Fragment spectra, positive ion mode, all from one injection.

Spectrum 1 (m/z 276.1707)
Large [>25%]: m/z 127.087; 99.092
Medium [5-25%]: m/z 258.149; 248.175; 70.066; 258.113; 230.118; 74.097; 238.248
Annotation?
C15H22N3O2+; most likely C15H21N3O2 as [M+H]+. No structure assigned. Retention time: 135 s.
Peak formulas, by exact mass: 70.066: C4H8N+ | 74.097: C4H12N+ | 99.092: C5H11N2+ | 127.087: C6H11N2O+ | 230.118: C14H16NO2+

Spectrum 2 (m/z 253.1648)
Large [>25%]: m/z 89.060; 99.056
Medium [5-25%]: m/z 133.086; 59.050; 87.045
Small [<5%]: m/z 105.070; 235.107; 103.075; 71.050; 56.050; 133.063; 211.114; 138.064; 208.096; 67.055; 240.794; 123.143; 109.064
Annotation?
C11H25O6+; most likely C11H24O6 as [M+H]+. No structure assigned. Likely class: Organooxygen compounds. Retention time: 136 s.
Peak formulas, by exact mass: 59.050: C3H7O+ | 87.045: C4H7O2+ | 89.060: C4H9O2+ | 105.070: C8H9+ | 133.086: C6H13O3+
Ranked candidates for C11H24O6 [M+H]+: 2,5,8,11,14-Pentaoxahexadecan-16-ol, COCCOCCOCCOCCOCCO, p=0.06 | OCCCOCCOCCOCCOCCO (in silico), p=0.04 | something else, p=0.90

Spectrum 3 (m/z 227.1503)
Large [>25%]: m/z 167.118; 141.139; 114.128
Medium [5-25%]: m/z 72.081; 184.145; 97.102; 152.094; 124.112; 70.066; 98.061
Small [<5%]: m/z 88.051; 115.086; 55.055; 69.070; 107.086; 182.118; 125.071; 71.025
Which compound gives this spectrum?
C10H19N4O2+; most likely C10H18N4O2 as [M+H]+. No structure assigned. Retention time: 141 s.
Peak formulas, by exact mass: 70.066: C4H8N+ | 72.081: C4H10N+ | 97.102: C7H13+ | 98.061: C5H8NO+ | 114.128: C7H16N+ | 124.112: C8H14N+ | 141.139: C8H17N2+ | 152.094: C8H12N2O+• | 167.118: C9H15N2O+ | 184.145: C9H18N3O+

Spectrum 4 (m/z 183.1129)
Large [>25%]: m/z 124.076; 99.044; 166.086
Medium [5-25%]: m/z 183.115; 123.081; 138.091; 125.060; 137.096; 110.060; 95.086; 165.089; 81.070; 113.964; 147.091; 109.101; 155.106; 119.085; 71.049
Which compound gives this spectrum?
The ion is C9H15N2O2+. Retention time: 136 s.
Peak formulas, by exact mass: 71.049: C4H7O+ | 81.070: C6H9+ | 95.086: C7H11+ | 99.044: C5H7O2+ | 109.101: C8H13+ | 110.060: C6H8NO+ | 123.081: C8H11O+ | 124.076: C7H10NO+ | 125.060: C7H9O2+ | 138.091: C8H12NO+ | 147.091: C9H11N2+ | 166.086: C9H12NO2+

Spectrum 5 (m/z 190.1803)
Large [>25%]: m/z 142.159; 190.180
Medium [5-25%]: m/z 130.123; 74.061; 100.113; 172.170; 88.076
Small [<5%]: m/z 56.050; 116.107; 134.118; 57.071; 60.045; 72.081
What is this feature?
C10H24NO2+; most likely C10H23NO2 as [M+H]+. No structure assigned. Likely class: Organonitrogen compounds. Retention time: 143 s.
Peak formulas, by exact mass: 56.050: C3H6N+ | 74.061: C3H8NO+ | 88.076: C4H10NO+ | 100.113: C6H14N+ | 116.107: C6H14NO+ | 130.123: C7H16NO+ | 134.118: C6H16NO2+ | 142.159: C9H20N+ | 172.170: C10H22NO+ | 190.180: C10H24NO2+ (precursor)
Ranked candidates for C10H23NO2 [M+H]+: N-butyl-N-(2-hydroxyethyl)butan-1-amine oxide, CCCC[N+]([O-])(CCO)CCCC (in silico), p=0.08 | 2-(dibutylamino)ethane-1,1-diol, CCCCN(CCCC)CC(O)O, p=0.04 | something else, p=0.88

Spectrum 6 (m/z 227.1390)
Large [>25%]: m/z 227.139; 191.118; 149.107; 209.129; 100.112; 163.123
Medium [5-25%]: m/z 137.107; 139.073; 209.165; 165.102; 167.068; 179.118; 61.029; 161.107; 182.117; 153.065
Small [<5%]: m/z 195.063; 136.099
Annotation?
C11H19N2O3+; most likely C11H18N2O3 as [M+H]+. No structure assigned. Likely class: Diazines. Retention time: 136 s.
Peak formulas, by exact mass: 61.029: C2H5O2+ | 100.112: C6H14N+ | 137.107: C8H13N2+ | 149.107: C9H13N2+ | 161.107: C10H13N2+ | 163.123: C10H15N2+ | 165.102: C9H13N2O+ | 179.118: C10H15N2O+ | 182.117: C10H16NO2+ | 191.118: C11H15N2O+ | 209.129: C11H17N2O2+ | 227.139: C11H19N2O3+ (precursor)

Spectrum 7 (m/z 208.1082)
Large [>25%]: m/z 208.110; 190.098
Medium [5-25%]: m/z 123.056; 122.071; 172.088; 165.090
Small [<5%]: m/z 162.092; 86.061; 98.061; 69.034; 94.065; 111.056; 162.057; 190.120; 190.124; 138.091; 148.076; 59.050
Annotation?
The ion is C10H14N3O2+. Retention time: 143 s.
Peak formulas, by exact mass: 69.034: C4H5O+ | 86.061: C4H8NO+ | 94.065: C6H8N+ | 98.061: C5H8NO+ | 111.056: C5H7N2O+ | 122.071: C6H8N3+ | 123.056: C6H7N2O+ | 172.088: C10H10N3+ | 190.098: C10H12N3O+ | 208.110: C10H14N3O2+ (precursor)

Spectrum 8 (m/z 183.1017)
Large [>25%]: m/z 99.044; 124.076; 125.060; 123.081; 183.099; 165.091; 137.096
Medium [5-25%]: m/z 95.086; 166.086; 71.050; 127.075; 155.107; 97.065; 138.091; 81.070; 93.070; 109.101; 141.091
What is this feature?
The ion is C10H15O3+. Retention time: 140 s.
Peak formulas, by exact mass: 71.050: C4H7O+ | 81.070: C6H9+ | 93.070: C7H9+ | 95.086: C7H11+ | 97.065: C6H9O+ | 99.044: C5H7O2+ | 109.101: C8H13+ | 123.081: C8H11O+ | 125.060: C7H9O2+ | 127.075: C7H11O2+ | 137.096: C9H13O+ | 141.091: C8H13O2+ | 155.107: C9H15O2+ | 165.091: C10H13O2+

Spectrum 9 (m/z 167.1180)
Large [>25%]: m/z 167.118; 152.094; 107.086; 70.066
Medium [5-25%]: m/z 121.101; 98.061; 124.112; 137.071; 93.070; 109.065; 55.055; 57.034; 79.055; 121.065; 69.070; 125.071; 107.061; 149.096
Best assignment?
The ion is C9H15N2O+. Retention time: 141 s.
Peak formulas, by exact mass: 55.055: C4H7+ | 57.034: C3H5O+ | 69.070: C5H9+ | 70.066: C4H8N+ | 79.055: C6H7+ | 93.070: C7H9+ | 98.061: C5H8NO+ | 107.061: C6H7N2+ | 107.086: C8H11+ | 109.065: C7H9O+ | 121.065: C8H9O+ | 124.112: C8H14N+ | 125.071: C6H9N2O+ | 137.071: C7H9N2O+ | 152.094: C8H12N2O+• | 167.118: C9H15N2O+ (precursor)

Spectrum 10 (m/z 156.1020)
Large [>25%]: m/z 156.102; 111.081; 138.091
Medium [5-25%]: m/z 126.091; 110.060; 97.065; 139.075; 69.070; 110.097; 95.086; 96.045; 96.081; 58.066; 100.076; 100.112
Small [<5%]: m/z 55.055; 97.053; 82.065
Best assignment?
The ion is C8H14NO2+. Retention time: 138 s.
Peak formulas, by exact mass: 55.055: C4H7+ | 58.066: C3H8N+ | 69.070: C5H9+ | 82.065: C5H8N+ | 95.086: C7H11+ | 96.045: C5H6NO+ | 96.081: C6H10N+ | 97.065: C6H9O+ | 100.076: C5H10NO+ | 100.112: C6H14N+ | 110.060: C6H8NO+ | 110.097: C7H12N+ | 111.081: C7H11O+ | 126.091: C7H12NO+ | 138.091: C8H12NO+ | 139.075: C8H11O2+ | 156.102: C8H14NO2+ (precursor)

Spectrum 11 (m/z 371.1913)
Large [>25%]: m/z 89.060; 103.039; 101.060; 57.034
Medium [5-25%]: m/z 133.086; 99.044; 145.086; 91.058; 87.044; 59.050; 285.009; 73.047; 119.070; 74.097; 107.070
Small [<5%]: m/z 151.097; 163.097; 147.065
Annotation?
C15H31O10+; most likely C15H30O10 as [M+H]+. No structure assigned. Retention time: 140 s.
Peak formulas, by exact mass: 57.034: C3H5O+ | 59.050: C3H7O+ | 87.044: C4H7O2+ | 89.060: C4H9O2+ | 99.044: C5H7O2+ | 101.060: C5H9O2+ | 103.039: C4H7O3+ | 107.070: C4H11O3+ | 119.070: C5H11O3+ | 133.086: C6H13O3+ | 145.086: C7H13O3+

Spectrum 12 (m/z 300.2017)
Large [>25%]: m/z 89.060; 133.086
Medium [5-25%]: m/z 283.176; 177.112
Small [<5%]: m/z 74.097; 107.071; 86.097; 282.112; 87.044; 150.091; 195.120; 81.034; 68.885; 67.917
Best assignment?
Hexaethylene glycol, OCCOCCOCCOCCOCCOCCO; C12H26O7, [M+NH4]+. No standard was run. Likely class: Organooxygen compounds. Retention time: 143 s.
Peak formulas, by exact mass: 89.060: C4H9O2+ | 133.086: C6H13O3+ | 283.176: C12H27O7+
Ranked candidates for C12H26O7 [M+NH4]+: Hexaethylene glycol, OCCOCCOCCOCCOCCOCCO, p=0.93 | something else, p=0.07

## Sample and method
Source given for the study: environmental samples
MS platform: Q Exactive HF
Preparation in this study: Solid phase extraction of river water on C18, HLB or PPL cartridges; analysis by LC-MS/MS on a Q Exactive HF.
This injection: material: river water dissolved organic matter; extract: PPL solid phase extraction
Data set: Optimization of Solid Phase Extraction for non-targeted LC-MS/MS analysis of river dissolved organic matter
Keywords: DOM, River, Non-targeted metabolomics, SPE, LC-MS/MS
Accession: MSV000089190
